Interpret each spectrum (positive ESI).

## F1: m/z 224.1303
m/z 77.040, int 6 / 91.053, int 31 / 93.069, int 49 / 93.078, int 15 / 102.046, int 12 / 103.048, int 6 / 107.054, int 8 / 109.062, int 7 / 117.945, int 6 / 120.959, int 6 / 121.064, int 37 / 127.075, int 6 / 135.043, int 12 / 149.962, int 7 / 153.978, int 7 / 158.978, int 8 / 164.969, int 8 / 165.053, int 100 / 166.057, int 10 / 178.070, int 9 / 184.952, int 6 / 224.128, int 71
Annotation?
Ion formula C12H18NO3+; adduct and structure open. RT 270 s.
Peak assignments: m/z 77.040 C6H5+ | m/z 91.053 C7H7+ | m/z 93.069 C7H9+ | m/z 121.064 C8H9O+ | m/z 127.075 C7H11O2+ (loss of C5H7NO) | m/z 135.043 C8H7O2+ (loss of C4H11NO) | m/z 165.053 C9H9O3+ (loss of C3H9N) | m/z 224.128 precursor

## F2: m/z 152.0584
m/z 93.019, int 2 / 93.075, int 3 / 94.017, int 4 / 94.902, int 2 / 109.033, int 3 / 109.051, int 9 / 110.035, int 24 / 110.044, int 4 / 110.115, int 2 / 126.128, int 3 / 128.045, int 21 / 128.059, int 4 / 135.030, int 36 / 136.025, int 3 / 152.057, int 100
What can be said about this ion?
Ion formula C5H6N5O+; adduct and structure open. Class: Imidazopyrimidines. RT 275 s.
Peak assignments: m/z 109.051 C4H5N4+ (loss of HNCO) | m/z 110.035 C4H4N3O+ (loss of CH2N2) | m/z 135.030 C5H3N4O+ (loss of NH3) | m/z 152.057 precursor

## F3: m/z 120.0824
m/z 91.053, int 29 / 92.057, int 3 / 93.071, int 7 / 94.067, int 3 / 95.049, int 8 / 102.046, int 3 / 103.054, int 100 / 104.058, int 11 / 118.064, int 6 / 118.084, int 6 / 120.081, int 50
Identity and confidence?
Ion formula C8H10N+; adduct and structure open. Possibly formed in the source. RT 292 s.
Peak assignments: m/z 91.053 C7H7+ (loss of CH3N) | m/z 93.071 C7H9+ (loss of HCN) | m/z 103.054 C8H7+ (loss of NH3) | m/z 120.081 precursor

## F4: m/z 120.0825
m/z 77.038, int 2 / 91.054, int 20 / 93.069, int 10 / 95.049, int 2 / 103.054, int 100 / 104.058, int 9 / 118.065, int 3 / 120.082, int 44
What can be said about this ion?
Ion formula C8H10N+; adduct and structure open. RT 294 s.
Peak assignments: m/z 91.054 C7H7+ (loss of CH3N) | m/z 93.069 C7H9+ (loss of HCN) | m/z 103.054 C8H7+ (loss of NH3) | m/z 120.082 precursor

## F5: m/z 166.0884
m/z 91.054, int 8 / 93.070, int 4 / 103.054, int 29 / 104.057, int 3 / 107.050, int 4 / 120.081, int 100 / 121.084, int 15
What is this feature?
C9H11NO2, seen as [M+H]+; assigned to Phenylalanine, NC(Cc1ccccc1)C(=O)O. Class: Carboxylic acids and derivatives. RT 294 s.
Structure candidates for C9H11NO2 [M+H]+, most likely first: Phenylalanine, NC(Cc1ccccc1)C(=O)O (0.94) | something else (0.06)
Peak assignments: m/z 91.054 C7H7+ benzyl/tropylium | m/z 103.054 C8H7+ (loss of CH5NO2) | m/z 120.081 C8H10N+ phenylalanine immonium

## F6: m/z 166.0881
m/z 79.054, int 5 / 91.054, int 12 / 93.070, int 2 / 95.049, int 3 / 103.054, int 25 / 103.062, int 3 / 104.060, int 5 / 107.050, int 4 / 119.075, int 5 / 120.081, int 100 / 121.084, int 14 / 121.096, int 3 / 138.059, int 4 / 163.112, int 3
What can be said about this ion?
[M+H]+ of C9H11NO2. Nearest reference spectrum Phenylalanine, NC(Cc1ccccc1)C(=O)O; the fit is partial, so an isomer is as likely. Belongs to Organic acids and derivatives / Carboxylic acids and derivatives. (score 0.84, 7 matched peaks). RT 301 s.
Peak assignments: m/z 79.054 C6H7+ (loss of C3H5NO2) | m/z 91.054 C7H7+ (loss of C2H5NO2) | m/z 93.070 C7H9+ (loss of C2H3NO2) | m/z 95.049 C6H7O+ (loss of C3H5NO) | m/z 103.054 C8H7+ (loss of CH5NO2) | m/z 107.050 C7H7O+ (loss of C2H5NO) | m/z 120.081 C8H10N+ (loss of CH2O2)

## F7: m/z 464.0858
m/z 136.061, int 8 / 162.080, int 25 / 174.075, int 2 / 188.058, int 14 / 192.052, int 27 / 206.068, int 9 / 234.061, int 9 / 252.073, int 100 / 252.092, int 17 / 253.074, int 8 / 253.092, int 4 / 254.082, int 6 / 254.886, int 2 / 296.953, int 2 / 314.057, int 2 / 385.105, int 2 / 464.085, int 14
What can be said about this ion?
C14H18N5O11P, [M+H]+: 2-[[9-[(2S,3S,4R,5R)-3,4-dihydroxy-5-(phosphonooxymethyl)oxolan-2-yl]purin-6-yl]amino]butanedioic acid or an isomer (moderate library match). O=C(O)CC(Nc1ncnc2c1ncn2C1OC(COP(=O)(O)O)C(O)C1O)C(=O)O. Belongs to Purine nucleotides. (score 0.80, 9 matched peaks). RT 302 s.

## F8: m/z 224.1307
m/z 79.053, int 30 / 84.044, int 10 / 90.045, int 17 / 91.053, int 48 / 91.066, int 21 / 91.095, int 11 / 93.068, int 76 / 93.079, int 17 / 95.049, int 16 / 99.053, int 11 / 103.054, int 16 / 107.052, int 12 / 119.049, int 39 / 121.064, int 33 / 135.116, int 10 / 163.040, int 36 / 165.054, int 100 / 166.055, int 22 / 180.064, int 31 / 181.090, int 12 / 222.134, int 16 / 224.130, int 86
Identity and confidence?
Ion formula C12H18NO3+; adduct and structure open. RT 307 s.
Peak assignments: m/z 79.053 C6H7+ | m/z 84.044 C4H6NO+ | m/z 91.053 C7H7+ | m/z 95.049 C6H7O+ | m/z 103.054 C8H7+ | m/z 119.049 C8H7O+ | m/z 121.064 C8H9O+ | m/z 135.116 C10H15+ (loss of C2H3NO3) | m/z 165.054 C9H9O3+ (loss of C3H9N) | m/z 180.064 C9H10NO3+ (loss of C3H8) | m/z 224.130 precursor

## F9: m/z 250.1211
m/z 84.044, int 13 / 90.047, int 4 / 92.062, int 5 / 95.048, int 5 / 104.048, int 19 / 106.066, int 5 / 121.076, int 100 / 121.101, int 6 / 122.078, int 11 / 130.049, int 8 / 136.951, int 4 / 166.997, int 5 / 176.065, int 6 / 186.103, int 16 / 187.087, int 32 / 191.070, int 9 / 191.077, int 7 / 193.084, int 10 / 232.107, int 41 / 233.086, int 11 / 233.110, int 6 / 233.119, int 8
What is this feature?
Ion formula probably C12H16N3O3+. RT 339 s.
Peak assignments: m/z 84.044 C4H6NO+ | m/z 104.048 C7H6N+ | m/z 106.066 C7H8N+ | m/z 121.076 C7H9N2+ | m/z 121.101 C9H13+ | m/z 130.049 C5H8NO3+ | m/z 186.103 C11H12N3+ (loss of CH2O2 + H2O) | m/z 187.087 C11H11N2O+ (loss of CH5NO2) | m/z 191.070 C11H11O3+ (loss of CH5N3) | m/z 232.107 C12H14N3O2+ (loss of H2O)

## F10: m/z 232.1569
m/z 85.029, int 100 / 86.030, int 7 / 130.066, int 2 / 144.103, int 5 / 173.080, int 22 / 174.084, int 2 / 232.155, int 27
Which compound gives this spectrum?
[M+H]+ of CAR 4:0, C11H21NO4 (rule-based lipid annotation). RT 342 s.
Peak assignments: m/z 85.029 C4H5O2+ | m/z 144.103 C7H14NO2+ (loss of C4H8O2) | m/z 173.080 C8H13O4+ (loss of C3H9N) | m/z 232.155 precursor

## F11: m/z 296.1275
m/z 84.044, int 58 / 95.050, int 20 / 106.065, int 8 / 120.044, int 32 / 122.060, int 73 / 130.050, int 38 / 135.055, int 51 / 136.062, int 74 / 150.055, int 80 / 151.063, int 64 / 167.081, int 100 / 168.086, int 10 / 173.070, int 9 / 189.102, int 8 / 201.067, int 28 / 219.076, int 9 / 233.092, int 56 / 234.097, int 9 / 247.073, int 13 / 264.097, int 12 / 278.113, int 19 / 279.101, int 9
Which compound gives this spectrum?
Likely formula C13H17N3O5 ([M+H]+, ion C13H18N3O5+). Class: Carboxylic acids and derivatives. RT 370 s.
Structure candidates for C13H17N3O5 [M+H]+, most likely first: COC(=O)c1ccc(NNC(=O)CCC(N)C(=O)O)cc1 (in silico) (0.19) | something else (0.81)
Peak assignments: m/z 84.044 C4H6NO+ | m/z 95.050 C6H7O+ | m/z 106.065 C7H8N+ | m/z 120.044 C7H6NO+ | m/z 122.060 C7H8NO+ | m/z 130.050 C5H8NO3+ | m/z 135.055 C7H7N2O+ | m/z 136.062 C4H10NO4+ | m/z 150.055 C8H8NO2+ | m/z 167.081 C8H11N2O2+ | m/z 173.070 C10H9N2O+ | m/z 189.102 C11H13N2O+ | m/z 201.067 C11H9N2O2+ (loss of C2H9NO3) | m/z 219.076 C11H11N2O3+ (loss of C2H7NO2) | m/z 233.092 C12H13N2O3+ (loss of CH5NO2) | m/z 247.073 C12H11N2O4+ (loss of CH7NO) | m/z 264.097 C12H14N3O4+ (loss of CH4O) | m/z 278.113 C13H16N3O4+ (loss of H2O) | m/z 279.101 C13H15N2O5+ (loss of NH3)

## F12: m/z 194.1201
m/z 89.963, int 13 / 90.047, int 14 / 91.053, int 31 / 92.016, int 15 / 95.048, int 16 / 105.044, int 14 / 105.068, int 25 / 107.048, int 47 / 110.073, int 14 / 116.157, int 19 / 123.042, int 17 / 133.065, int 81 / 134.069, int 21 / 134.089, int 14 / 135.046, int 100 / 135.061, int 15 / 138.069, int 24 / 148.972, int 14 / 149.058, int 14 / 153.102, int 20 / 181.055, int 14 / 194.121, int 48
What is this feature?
Ion formula C11H16NO2+; adduct and structure open. RT 376 s.
Peak assignments: m/z 91.053 C7H7+ | m/z 95.048 C6H7O+ (loss of C5H9NO) | m/z 107.048 C7H7O+ (loss of C4H9NO) | m/z 133.065 C9H9O+ (loss of C2H7NO) | m/z 135.046 C8H7O2+ (loss of C3H9N) | m/z 149.058 C9H9O2+ (loss of C2H7N)

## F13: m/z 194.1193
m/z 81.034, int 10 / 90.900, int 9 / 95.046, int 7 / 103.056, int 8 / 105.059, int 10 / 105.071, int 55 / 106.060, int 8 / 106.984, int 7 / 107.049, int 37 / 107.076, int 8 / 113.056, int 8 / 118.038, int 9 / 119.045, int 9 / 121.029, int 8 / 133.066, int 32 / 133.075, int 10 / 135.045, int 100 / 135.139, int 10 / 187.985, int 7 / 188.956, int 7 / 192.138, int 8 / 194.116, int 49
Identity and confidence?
Ion formula C11H16NO2+; adduct and structure open. RT 420 s.
Peak assignments: m/z 81.034 C5H5O+ | m/z 103.056 C8H7+ (loss of C3H9NO2) | m/z 105.071 C8H9+ (loss of C3H7NO2) | m/z 107.049 C7H7O+ (loss of C4H9NO) | m/z 121.029 C7H5O2+ (loss of C4H11N) | m/z 133.066 C9H9O+ (loss of C2H7NO) | m/z 135.045 C8H7O2+ (loss of C3H9N) | m/z 194.116 precursor

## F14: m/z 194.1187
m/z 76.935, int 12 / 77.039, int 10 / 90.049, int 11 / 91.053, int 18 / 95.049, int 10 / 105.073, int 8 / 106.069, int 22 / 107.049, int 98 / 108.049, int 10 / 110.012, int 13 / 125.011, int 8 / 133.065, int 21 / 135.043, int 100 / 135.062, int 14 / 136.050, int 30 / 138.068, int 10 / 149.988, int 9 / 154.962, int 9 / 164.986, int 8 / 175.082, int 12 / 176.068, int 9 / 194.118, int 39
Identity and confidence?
Ion formula C11H16NO2+; adduct and structure open. RT 425 s.
Peak assignments: m/z 77.039 C6H5+ | m/z 91.053 C7H7+ | m/z 95.049 C6H7O+ (loss of C5H9NO) | m/z 107.049 C7H7O+ (loss of C4H9NO) | m/z 133.065 C9H9O+ (loss of C2H7NO) | m/z 135.043 C8H7O2+ (loss of C3H9N) | m/z 194.118 precursor

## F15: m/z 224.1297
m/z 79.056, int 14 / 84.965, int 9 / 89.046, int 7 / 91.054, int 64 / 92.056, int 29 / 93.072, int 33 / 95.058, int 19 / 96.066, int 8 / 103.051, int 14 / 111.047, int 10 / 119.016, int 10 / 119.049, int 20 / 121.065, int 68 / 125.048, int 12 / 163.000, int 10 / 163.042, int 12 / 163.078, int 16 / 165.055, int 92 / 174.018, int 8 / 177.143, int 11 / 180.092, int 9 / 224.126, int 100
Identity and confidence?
Ion formula C12H18NO3+; adduct and structure open. RT 446 s.
Peak assignments: m/z 79.056 C6H7+ | m/z 91.054 C7H7+ | m/z 93.072 C7H9+ | m/z 119.049 C8H7O+ | m/z 121.065 C8H9O+ | m/z 165.055 C9H9O3+ (loss of C3H9N) | m/z 224.126 precursor

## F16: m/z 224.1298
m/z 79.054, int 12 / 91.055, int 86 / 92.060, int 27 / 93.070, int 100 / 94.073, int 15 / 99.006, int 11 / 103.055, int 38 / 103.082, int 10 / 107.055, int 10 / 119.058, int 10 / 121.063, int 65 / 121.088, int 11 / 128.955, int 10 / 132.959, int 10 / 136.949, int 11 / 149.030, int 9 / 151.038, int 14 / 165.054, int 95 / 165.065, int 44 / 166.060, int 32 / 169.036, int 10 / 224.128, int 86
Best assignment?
Ion formula C12H18NO3+; adduct and structure open. RT 451 s.
Peak assignments: m/z 79.054 C6H7+ | m/z 91.055 C7H7+ | m/z 93.070 C7H9+ | m/z 99.006 C4H3O3+ | m/z 103.055 C8H7+ | m/z 121.063 C8H9O+ | m/z 151.038 C8H7O3+ (loss of C4H11N) | m/z 165.054 C9H9O3+ (loss of C3H9N) | m/z 224.128 precursor

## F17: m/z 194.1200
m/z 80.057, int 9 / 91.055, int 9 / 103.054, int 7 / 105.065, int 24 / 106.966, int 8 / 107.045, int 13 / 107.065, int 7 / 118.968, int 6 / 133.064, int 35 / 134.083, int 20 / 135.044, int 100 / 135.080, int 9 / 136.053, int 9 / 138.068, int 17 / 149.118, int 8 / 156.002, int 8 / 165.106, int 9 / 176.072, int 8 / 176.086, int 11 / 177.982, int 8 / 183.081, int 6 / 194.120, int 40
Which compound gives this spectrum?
Ion formula C11H16NO2+; adduct and structure open. RT 452 s.
Peak assignments: m/z 91.055 C7H7+ | m/z 103.054 C8H7+ (loss of C3H9NO2) | m/z 133.064 C9H9O+ (loss of C2H7NO) | m/z 135.044 C8H7O2+ (loss of C3H9N) | m/z 135.080 C9H11O+ (loss of C2H5NO) | m/z 194.120 precursor

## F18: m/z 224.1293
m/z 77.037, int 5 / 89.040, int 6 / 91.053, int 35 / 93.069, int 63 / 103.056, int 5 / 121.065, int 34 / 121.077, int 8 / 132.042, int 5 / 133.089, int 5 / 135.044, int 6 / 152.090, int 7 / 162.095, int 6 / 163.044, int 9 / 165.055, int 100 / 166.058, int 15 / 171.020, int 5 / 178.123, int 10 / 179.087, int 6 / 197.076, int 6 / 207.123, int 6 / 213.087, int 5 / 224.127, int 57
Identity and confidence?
Ion formula C12H18NO3+; adduct and structure open. RT 454 s.
Peak assignments: m/z 77.037 C6H5+ | m/z 89.040 C7H5+ | m/z 91.053 C7H7+ | m/z 93.069 C7H9+ | m/z 103.056 C8H7+ | m/z 121.065 C8H9O+ | m/z 135.044 C8H7O2+ (loss of C4H11NO) | m/z 165.055 C9H9O3+ (loss of C3H9N) | m/z 178.123 C11H16NO+ (loss of CH2O2)

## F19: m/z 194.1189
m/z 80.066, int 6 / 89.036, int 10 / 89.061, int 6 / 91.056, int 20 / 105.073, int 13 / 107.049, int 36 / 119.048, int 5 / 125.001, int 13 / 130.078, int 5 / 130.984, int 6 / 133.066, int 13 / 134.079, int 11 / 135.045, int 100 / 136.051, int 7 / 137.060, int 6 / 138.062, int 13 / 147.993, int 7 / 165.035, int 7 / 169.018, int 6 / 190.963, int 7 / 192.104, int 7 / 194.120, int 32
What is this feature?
Ion formula C11H16NO2+; adduct and structure open. RT 455 s.
Peak assignments: m/z 91.056 C7H7+ | m/z 107.049 C7H7O+ (loss of C4H9NO) | m/z 119.048 C8H7O+ (loss of C3H9NO) | m/z 133.066 C9H9O+ (loss of C2H7NO) | m/z 135.045 C8H7O2+ (loss of C3H9N) | m/z 137.060 C8H9O2+ (loss of C3H7N)

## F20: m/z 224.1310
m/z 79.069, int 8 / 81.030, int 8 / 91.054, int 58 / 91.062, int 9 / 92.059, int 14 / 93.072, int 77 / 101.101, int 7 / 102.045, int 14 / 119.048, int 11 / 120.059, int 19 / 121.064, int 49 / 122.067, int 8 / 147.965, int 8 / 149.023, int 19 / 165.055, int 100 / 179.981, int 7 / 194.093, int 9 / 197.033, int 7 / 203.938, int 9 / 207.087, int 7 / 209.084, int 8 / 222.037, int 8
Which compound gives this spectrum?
Ion formula C12H18NO3+; adduct and structure open. RT 459 s.
Peak assignments: m/z 91.054 C7H7+ | m/z 119.048 C8H7O+ | m/z 121.064 C8H9O+ | m/z 165.055 C9H9O3+ (loss of C3H9N)

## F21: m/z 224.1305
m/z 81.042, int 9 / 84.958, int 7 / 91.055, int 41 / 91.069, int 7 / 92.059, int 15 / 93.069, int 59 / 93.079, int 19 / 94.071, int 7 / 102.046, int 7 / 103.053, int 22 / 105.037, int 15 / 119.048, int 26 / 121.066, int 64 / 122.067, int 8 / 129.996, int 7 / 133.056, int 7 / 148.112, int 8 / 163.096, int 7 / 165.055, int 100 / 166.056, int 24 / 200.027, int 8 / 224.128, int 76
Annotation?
Ion formula C12H18NO3+; adduct and structure open. RT 461 s.
Peak assignments: m/z 91.055 C7H7+ | m/z 93.069 C7H9+ | m/z 103.053 C8H7+ | m/z 119.048 C8H7O+ | m/z 121.066 C8H9O+ | m/z 148.112 C10H14N+ (loss of C2H4O3) | m/z 165.055 C9H9O3+ (loss of C3H9N) | m/z 224.128 precursor

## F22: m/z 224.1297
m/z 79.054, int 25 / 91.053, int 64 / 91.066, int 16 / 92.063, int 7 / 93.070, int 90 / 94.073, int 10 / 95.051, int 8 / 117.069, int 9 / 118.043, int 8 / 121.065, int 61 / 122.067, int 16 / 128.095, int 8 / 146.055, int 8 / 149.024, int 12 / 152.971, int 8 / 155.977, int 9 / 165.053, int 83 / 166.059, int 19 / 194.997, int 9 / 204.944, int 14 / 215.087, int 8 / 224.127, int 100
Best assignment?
Ion formula C12H18NO3+; adduct and structure open. RT 464 s.
Peak assignments: m/z 79.054 C6H7+ | m/z 91.053 C7H7+ | m/z 93.070 C7H9+ | m/z 95.051 C6H7O+ | m/z 117.069 C9H9+ | m/z 121.065 C8H9O+ | m/z 165.053 C9H9O3+ (loss of C3H9N) | m/z 224.127 precursor

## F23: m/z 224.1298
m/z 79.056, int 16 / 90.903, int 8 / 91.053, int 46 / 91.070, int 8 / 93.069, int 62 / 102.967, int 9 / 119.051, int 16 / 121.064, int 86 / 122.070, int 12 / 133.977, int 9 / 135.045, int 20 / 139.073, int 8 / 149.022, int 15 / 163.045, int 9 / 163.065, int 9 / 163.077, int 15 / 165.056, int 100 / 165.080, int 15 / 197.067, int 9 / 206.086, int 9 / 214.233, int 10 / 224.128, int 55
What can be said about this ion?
Ion formula C12H18NO3+; adduct and structure open. RT 468 s.
Peak assignments: m/z 79.056 C6H7+ | m/z 91.053 C7H7+ | m/z 93.069 C7H9+ | m/z 119.051 C8H7O+ | m/z 121.064 C8H9O+ | m/z 135.045 C8H7O2+ (loss of C4H11NO) | m/z 163.077 C10H11O2+ (loss of C2H7NO) | m/z 165.056 C9H9O3+ (loss of C3H9N) | m/z 224.128 precursor

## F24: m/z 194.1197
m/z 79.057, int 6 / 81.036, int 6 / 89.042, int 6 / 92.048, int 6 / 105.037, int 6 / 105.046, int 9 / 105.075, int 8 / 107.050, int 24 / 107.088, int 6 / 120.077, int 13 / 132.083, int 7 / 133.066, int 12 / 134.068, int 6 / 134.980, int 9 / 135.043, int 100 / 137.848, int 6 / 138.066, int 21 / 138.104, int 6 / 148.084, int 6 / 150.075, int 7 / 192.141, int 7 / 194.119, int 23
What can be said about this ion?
Ion formula C11H16NO2+; adduct and structure open. RT 469 s.
Peak assignments: m/z 92.048 C6H6N+ | m/z 107.050 C7H7O+ (loss of C4H9NO) | m/z 132.083 C9H10N+ (loss of C2H6O2) | m/z 133.066 C9H9O+ (loss of C2H7NO) | m/z 135.043 C8H7O2+ (loss of C3H9N) | m/z 194.119 precursor

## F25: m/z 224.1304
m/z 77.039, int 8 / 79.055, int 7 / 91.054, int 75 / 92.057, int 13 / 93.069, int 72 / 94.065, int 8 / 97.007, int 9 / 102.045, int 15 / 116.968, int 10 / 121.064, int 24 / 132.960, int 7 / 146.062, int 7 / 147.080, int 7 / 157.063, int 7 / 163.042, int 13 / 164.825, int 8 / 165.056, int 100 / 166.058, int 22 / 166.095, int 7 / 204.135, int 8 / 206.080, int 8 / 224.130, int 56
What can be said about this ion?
Ion formula C12H18NO3+; adduct and structure open. RT 471 s.
Peak assignments: m/z 77.039 C6H5+ | m/z 79.055 C6H7+ | m/z 91.054 C7H7+ | m/z 93.069 C7H9+ | m/z 94.065 C6H8N+ | m/z 121.064 C8H9O+ | m/z 147.080 C10H11O+ (loss of C2H7NO2) | m/z 165.056 C9H9O3+ (loss of C3H9N) | m/z 224.130 precursor
